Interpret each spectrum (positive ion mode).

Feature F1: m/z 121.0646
below 10%: 53.0387 [C4H5+], 79.0542 [C6H7+], 91.9402, 105.0447, 105.0698, 106.9637
10-30%: 91.0542 [C7H7+], 95.0490 [C6H7O+], 103.0541 [C8H7+], 104.9481
30-70%: 93.0698 [C7H9+]
above 70% of base peak: 121.0647 [C8H9O+ (precursor)]
Annotation: The ion is C8H9O+. Possibly formed in the source. Elutes at 851 s.

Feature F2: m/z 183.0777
below 10%: 123.0803, 165.0910, 183.0785 [C6H16O4P+ (precursor)]
10-30%: 121.0646
30-70%: 155.0466 [C4H12O4P+]
above 70% of base peak: 98.9841 [H4O4P+], 127.0154 [C2H8O4P+]
Annotation: C6H15O4P, seen as [M+H]+; assigned to Triethyl phosphate, CCOP(=O)(OCC)OCC. Class: Organic phosphoric acids and derivatives. Elutes at 852 s.
Structure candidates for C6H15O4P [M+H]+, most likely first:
  Triethyl phosphate, CCOP(=O)(OCC)OCC, p=0.96
  none of these, p=0.04

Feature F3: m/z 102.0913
below 10%: 56.0495 [C3H6N+], 60.0809 [C3H10N+], 72.0807 [C4H10N+], 74.0600 [C3H8NO+], 85.0284
10-30%: 58.0652 [C3H8N+]
30-70%: 74.0964 [C4H12N+]
above 70% of base peak: 102.0914 [C5H12NO+ (precursor)]
Annotation: The ion is C5H12NO+. Elutes at 852 s.

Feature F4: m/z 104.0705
below 10%: 57.0337 [C3H5O+], 74.0600 [C3H8NO+], 87.0680
10-30%: 58.0652 [C3H8N+], 72.0444 [C3H6NO+], 86.0599 [C4H8NO+]
30-70%: 104.0705 [C4H10NO2+ (precursor)]
above 70% of base peak: 56.0496 [C3H6N+]
Annotation: The ion is C4H10NO2+. Elutes at 854 s.

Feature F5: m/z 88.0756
below 10%: 60.0809 [C3H10N+]
10-30%: 70.0651 [C4H8N+]
above 70% of base peak: 88.0756 [C4H10NO+ (precursor)]
Annotation: The ion is C4H10NO+. Elutes at 855 s.

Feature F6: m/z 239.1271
10-30%: 153.0909 [C9H13O2+], 221.1531
30-70%: 85.0282 [C4H5O2+], 89.0596 [C4H9O2+], 95.0856 [C7H11+], 97.0647 [C6H9O+], 107.0855 [C8H11+], 139.0755 [C8H11O2+], 161.0960 [C11H13O+], 163.0730, 193.1224 [C12H17O2+], 197.1174 [C11H17O3+], 203.1065 [C13H15O2+]
above 70% of base peak: 125.0959 [C8H13O+], 137.0960 [C9H13O+], 179.1065 [C11H15O2+], 221.1169 [C13H17O3+], 239.1269 [C13H19O4+ (precursor)]
Annotation: Likely formula C13H18O4 ([M+H]+, ion C13H19O4+). Elutes at 855 s.

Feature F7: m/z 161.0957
below 10%: 91.0540 [C7H7+], 96.9375, 101.0595, 105.0698 [C8H9+], 117.0696 [C9H9+], 119.0855 [C9H11+], 129.0545, 132.9585, 143.0851 [C11H11+], 146.9741
10-30%: 133.1010 [C10H13+]
30-70%: 133.0647 [C9H9O+]
above 70% of base peak: 161.0959 [C11H13O+ (precursor)]
Annotation: The ion is C11H13O+. Elutes at 858 s.

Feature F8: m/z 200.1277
below 10%: 91.9670, 147.9786
10-30%: 74.0963 [C4H12N+], 100.0754 [C5H10NO+], 136.0214, 153.9672, 155.1427, 172.0753, 172.0968 [C8H14NO3+], 181.9895, 182.0280, 182.1257, 183.1014 [C10H15O3+], 186.0237
30-70%: 89.0596 [C4H9O2+], 121.0647 [C8H9O+], 126.0913 [C7H12NO+]
above 70% of base peak: 200.1277 [C10H18NO3+ (precursor)]
Annotation: The ion is C10H18NO3+. Elutes at 859 s.

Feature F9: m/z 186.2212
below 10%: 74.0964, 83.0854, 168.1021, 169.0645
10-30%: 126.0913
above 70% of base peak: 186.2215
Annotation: No confident match or formula. Elutes at 860 s.

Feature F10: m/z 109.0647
below 10%: 55.0543 [C4H7+], 91.0542 [C7H7+], 95.0491 [C6H7O+], 107.0490
10-30%: 79.0542 [C6H7+], 94.0412 [C6H6O+•]
30-70%: 81.0698 [C6H9+]
above 70% of base peak: 67.0542 [C5H7+], 109.0647 [C7H9O+ (precursor)]
Annotation: The ion is C7H9O+. Elutes at 860 s.

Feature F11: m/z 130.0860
below 10%: 56.0496 [C3H6N+], 57.0700 [C4H9+], 58.0651 [C3H8N+], 70.0650 [C4H8N+], 71.0491 [C4H7O+], 84.0806 [C5H10N+], 88.0756 [C4H10NO+], 98.0600 [C5H8NO+], 109.1440, 112.0755 [C6H10NO+]
10-30%: 74.0964 [C4H12N+], 102.0914 [C5H12NO+]
above 70% of base peak: 130.0861 [C6H12NO2+ (precursor)]
Annotation: The ion is C6H12NO2+. Elutes at 860 s.

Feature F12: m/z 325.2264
below 10%: 84.0808 [C5H10N+]
10-30%: 325.2266 [C21H29N2O+ (precursor)]
30-70%: 91.0542 [C7H7+ benzyl/tropylium], 233.1644 [C14H21N2O+]
above 70% of base peak: 86.0964 [C5H12N+]
Annotation: C21H29N2O, seen as [M]+; assigned to Denatonium, CC[N+](CC)(CC(=O)Nc1c(C)cccc1C)Cc1ccccc1. Class: Carboxylic acids and derivatives. Elutes at 862 s.
Structure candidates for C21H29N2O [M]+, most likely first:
  Denatonium, CC[N+](CC)(CC(=O)Nc1c(C)cccc1C)Cc1ccccc1, p=0.90
  none of these, p=0.10

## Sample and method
Mass spectrometer: Q Exactive HF
Study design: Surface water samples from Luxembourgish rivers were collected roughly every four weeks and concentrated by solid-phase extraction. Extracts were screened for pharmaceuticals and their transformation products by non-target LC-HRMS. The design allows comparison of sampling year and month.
Sample: material: river surface water; setting: river, Luxembourg monitoring; method: LC-HRMS Q Exactive HF, positive mode; extract: solid-phase extraction (HLB disk), acetonitrile/water 10:90
Study: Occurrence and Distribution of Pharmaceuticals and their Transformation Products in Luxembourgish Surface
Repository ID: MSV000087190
